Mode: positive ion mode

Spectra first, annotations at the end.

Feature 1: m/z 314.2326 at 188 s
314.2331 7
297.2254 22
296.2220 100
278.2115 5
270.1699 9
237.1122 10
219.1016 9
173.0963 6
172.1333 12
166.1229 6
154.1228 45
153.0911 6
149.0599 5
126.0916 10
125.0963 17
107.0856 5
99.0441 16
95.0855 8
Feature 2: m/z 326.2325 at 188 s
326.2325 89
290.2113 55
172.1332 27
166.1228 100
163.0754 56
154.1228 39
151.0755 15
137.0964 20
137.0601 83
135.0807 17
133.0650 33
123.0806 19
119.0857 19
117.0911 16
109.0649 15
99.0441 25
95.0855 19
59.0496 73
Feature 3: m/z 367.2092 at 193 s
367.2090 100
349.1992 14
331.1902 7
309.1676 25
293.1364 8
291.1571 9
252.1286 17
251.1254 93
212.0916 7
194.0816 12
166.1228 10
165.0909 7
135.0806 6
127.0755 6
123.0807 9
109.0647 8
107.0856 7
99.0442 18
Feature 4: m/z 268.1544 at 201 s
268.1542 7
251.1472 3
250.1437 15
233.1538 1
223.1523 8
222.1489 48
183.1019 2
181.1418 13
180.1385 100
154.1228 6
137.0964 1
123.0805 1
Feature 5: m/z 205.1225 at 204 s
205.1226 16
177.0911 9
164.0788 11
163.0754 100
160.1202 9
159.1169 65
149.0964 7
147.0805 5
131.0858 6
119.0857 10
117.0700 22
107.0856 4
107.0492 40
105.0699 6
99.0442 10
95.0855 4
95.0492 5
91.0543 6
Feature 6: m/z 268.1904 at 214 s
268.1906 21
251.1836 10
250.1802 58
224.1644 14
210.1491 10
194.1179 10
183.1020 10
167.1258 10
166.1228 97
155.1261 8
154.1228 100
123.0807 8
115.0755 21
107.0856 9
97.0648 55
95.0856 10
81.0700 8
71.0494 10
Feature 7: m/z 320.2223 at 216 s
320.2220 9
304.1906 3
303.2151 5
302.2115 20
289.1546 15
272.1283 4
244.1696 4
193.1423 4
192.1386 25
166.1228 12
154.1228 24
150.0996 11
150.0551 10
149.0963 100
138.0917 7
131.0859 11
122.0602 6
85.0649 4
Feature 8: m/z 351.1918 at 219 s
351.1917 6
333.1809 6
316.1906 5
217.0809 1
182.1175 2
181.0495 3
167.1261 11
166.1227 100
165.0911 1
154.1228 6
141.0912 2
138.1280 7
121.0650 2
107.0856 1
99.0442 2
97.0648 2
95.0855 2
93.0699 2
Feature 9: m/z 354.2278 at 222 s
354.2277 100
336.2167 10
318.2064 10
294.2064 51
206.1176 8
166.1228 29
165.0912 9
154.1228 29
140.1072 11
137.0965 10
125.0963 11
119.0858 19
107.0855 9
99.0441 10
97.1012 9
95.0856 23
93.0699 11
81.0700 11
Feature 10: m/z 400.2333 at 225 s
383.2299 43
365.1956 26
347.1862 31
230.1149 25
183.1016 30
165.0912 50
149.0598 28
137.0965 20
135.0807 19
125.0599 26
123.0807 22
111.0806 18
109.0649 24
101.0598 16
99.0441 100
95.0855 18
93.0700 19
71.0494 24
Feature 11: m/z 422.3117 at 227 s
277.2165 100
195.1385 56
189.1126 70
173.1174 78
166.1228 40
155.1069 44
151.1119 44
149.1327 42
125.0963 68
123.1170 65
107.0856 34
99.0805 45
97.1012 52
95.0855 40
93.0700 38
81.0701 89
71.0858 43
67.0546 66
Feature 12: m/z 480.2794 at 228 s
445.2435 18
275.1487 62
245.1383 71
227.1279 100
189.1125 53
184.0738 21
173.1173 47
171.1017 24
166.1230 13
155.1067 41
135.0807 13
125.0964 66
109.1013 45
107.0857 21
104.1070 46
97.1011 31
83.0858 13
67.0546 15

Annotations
1 (314.2326): The ion is C17H32NO4+.
Peak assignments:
  m/z 314.2331 precursor
  m/z 296.2220 C17H30NO3+
  m/z 278.2115 C17H28NO2+
  m/z 270.1699 C14H24NO4+
  m/z 172.1333 C9H18NO2+
  m/z 166.1229 C10H16NO+
  m/z 154.1228 C9H16NO+
  m/z 153.0911 C9H13O2+
  m/z 149.0599 C9H9O2+
  m/z 126.0916 C7H12NO+
  m/z 125.0963 C8H13O+
  m/z 107.0856 C8H11+
  m/z 99.0441 C5H7O2+
  m/z 95.0855 C7H11+
2 (326.2325): The ion is C18H32NO4+.
Peak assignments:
  m/z 326.2325 precursor
  m/z 290.2113 C18H28NO2+
  m/z 172.1332 C9H18NO2+
  m/z 166.1228 C10H16NO+
  m/z 163.0754 C10H11O2+
  m/z 154.1228 C9H16NO+
  m/z 151.0755 C9H11O2+
  m/z 137.0964 C9H13O+
  m/z 137.0601 C8H9O2+
  m/z 135.0807 C9H11O+
  m/z 133.0650 C9H9O+
  m/z 123.0806 C8H11O+
  m/z 119.0857 C9H11+
  m/z 117.0911 C6H13O2+
  m/z 109.0649 C7H9O+
  m/z 99.0441 C5H7O2+
  m/z 95.0855 C7H11+
  m/z 59.0496 C3H7O+
3 (367.2092): Likely formula C18H32O6 ([M+Na]+, ion C18H32NaO6+). This ion alone may not settle the call. (p = 0.92).
Peak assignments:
  m/z 367.2090 precursor
  m/z 349.1992 C18H30NaO5+
  m/z 309.1676 C15H26NaO5+
  m/z 293.1364 C14H22NaO5+
  m/z 291.1571 C15H24NaO4+
  m/z 251.1254 C12H20NaO4+
  m/z 165.0909 C10H13O2+
  m/z 135.0806 C9H11O+
  m/z 127.0755 C7H11O2+
  m/z 123.0807 C8H11O+
  m/z 109.0647 C7H9O+
  m/z 107.0856 C8H11+
  m/z 99.0442 C5H7O2+
4 (268.1544): Likely formula C14H21NO4 ([M+H]+, ion C14H22NO4+). Likely class: Carboxylic acids and derivatives. (p = 0.94).
Peak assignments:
  m/z 268.1542 precursor
  m/z 250.1437 C14H20NO3+
  m/z 222.1489 C13H20NO2+
  m/z 180.1385 C11H18NO+
  m/z 154.1228 C9H16NO+
5 (205.1225): The ion is C13H17O2+. Likely class: Phenylpropanoic acids. (p = 1.00).
Peak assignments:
  m/z 205.1226 precursor
  m/z 177.0911 C11H13O2+
  m/z 163.0754 C10H11O2+
  m/z 159.1169 C12H15+
  m/z 149.0964 C10H13O+
  m/z 147.0805 C10H11O+
  m/z 131.0858 C10H11+
  m/z 119.0857 C9H11+
  m/z 117.0700 C9H9+
  m/z 107.0492 C7H7O+
  m/z 105.0699 C8H9+
  m/z 99.0442 C5H7O2+
  m/z 95.0492 C6H7O+
  m/z 91.0543 C7H7+
6 (268.1904): The ion is C15H26NO3+. (p = 1.00).
Peak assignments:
  m/z 268.1906 precursor
  m/z 250.1802 C15H24NO2+
  m/z 224.1644 C13H22NO2+
  m/z 210.1491 C12H20NO2+
  m/z 194.1179 C11H16NO2+
  m/z 183.1020 C10H15O3+
  m/z 166.1228 C10H16NO+
  m/z 154.1228 C9H16NO+
  m/z 123.0807 C8H11O+
  m/z 115.0755 C6H11O2+
  m/z 107.0856 C8H11+
  m/z 97.0648 C6H9O+
  m/z 95.0856 C7H11+
  m/z 81.0700 C6H9+
  m/z 71.0494 C4H7O+
7 (320.2223): The ion is C19H30NO3+. (p = 0.99).
Peak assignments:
  m/z 320.2220 precursor
  m/z 302.2115 C19H28NO2+
  m/z 192.1386 C12H18NO+
  m/z 166.1228 C10H16NO+
  m/z 154.1228 C9H16NO+
  m/z 150.0551 C8H8NO2+
  m/z 149.0963 C10H13O+
  m/z 138.0917 C8H12NO+
  m/z 131.0859 C10H11+
  m/z 122.0602 C7H8NO+
8 (351.1918): Ion formula probably C18H27N2O5+.
Peak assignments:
  m/z 351.1917 precursor
  m/z 333.1809 C18H25N2O4+
  m/z 166.1227 C10H16NO+
  m/z 154.1228 C9H16NO+
  m/z 138.1280 C9H16N+
9 (354.2278): The ion is C19H32NO5+. (p = 0.94).
Peak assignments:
  m/z 354.2277 precursor
  m/z 336.2167 C19H30NO4+
  m/z 318.2064 C19H28NO3+
  m/z 294.2064 C17H28NO3+
  m/z 206.1176 C12H16NO2+
  m/z 166.1228 C10H16NO+
  m/z 165.0912 C10H13O2+
  m/z 154.1228 C9H16NO+
  m/z 140.1072 C8H14NO+
  m/z 137.0965 C9H13O+
  m/z 125.0963 C8H13O+
  m/z 119.0858 C9H11+
  m/z 107.0855 C8H11+
  m/z 99.0441 C5H7O2+
  m/z 97.1012 C7H13+
  m/z 95.0856 C7H11+
  m/z 93.0699 C7H9+
  m/z 81.0700 C6H9+
10 (400.2333): The ion is C20H34NO7+. (p = 0.93).
Peak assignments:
  m/z 383.2299 C20H33NO6+•
  m/z 365.1956 C20H29O6+
  m/z 347.1862 C20H27O5+
  m/z 183.1016 C10H15O3+
  m/z 165.0912 C10H13O2+
  m/z 149.0598 C9H9O2+
  m/z 137.0965 C9H13O+
  m/z 135.0807 C9H11O+
  m/z 125.0599 C7H9O2+
  m/z 123.0807 C8H11O+
  m/z 111.0806 C7H11O+
  m/z 109.0649 C7H9O+
  m/z 101.0598 C5H9O2+
  m/z 99.0441 C5H7O2+
  m/z 95.0855 C7H11+
  m/z 93.0700 C7H9+
  m/z 71.0494 C4H7O+
11 (422.3117): The ion is C21H44NO7+. Likely class: Fatty Acyls. (p = 0.97).
Peak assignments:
  m/z 277.2165 C18H29O2+
  m/z 195.1385 C12H19O2+
  m/z 189.1126 C9H17O4+
  m/z 173.1174 C9H17O3+
  m/z 166.1228 C10H16NO+
  m/z 155.1069 C9H15O2+
  m/z 151.1119 C10H15O+
  m/z 149.1327 C11H17+
  m/z 125.0963 C8H13O+
  m/z 123.1170 C9H15+
  m/z 107.0856 C8H11+
  m/z 99.0805 C6H11O+
  m/z 97.1012 C7H13+
  m/z 95.0855 C7H11+
  m/z 93.0700 C7H9+
  m/z 81.0701 C6H9+
  m/z 71.0858 C5H11+
  m/z 67.0546 C5H7+
12 (480.2794): The ion is C22H42NO10+. (p = 1.00).
Peak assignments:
  m/z 445.2435 C22H37O9+
  m/z 275.1487 C13H23O6+
  m/z 245.1383 C12H21O5+
  m/z 227.1279 C12H19O4+
  m/z 189.1125 C9H17O4+
  m/z 184.0738 C9H12O4+•
  m/z 173.1173 C9H17O3+
  m/z 171.1017 C9H15O3+
  m/z 166.1230 C10H16NO+
  m/z 155.1067 C9H15O2+
  m/z 135.0807 C9H11O+
  m/z 125.0964 C8H13O+
  m/z 109.1013 C8H13+
  m/z 107.0857 C8H11+
  m/z 97.1011 C7H13+
  m/z 83.0858 C6H11+
  m/z 67.0546 C5H7+
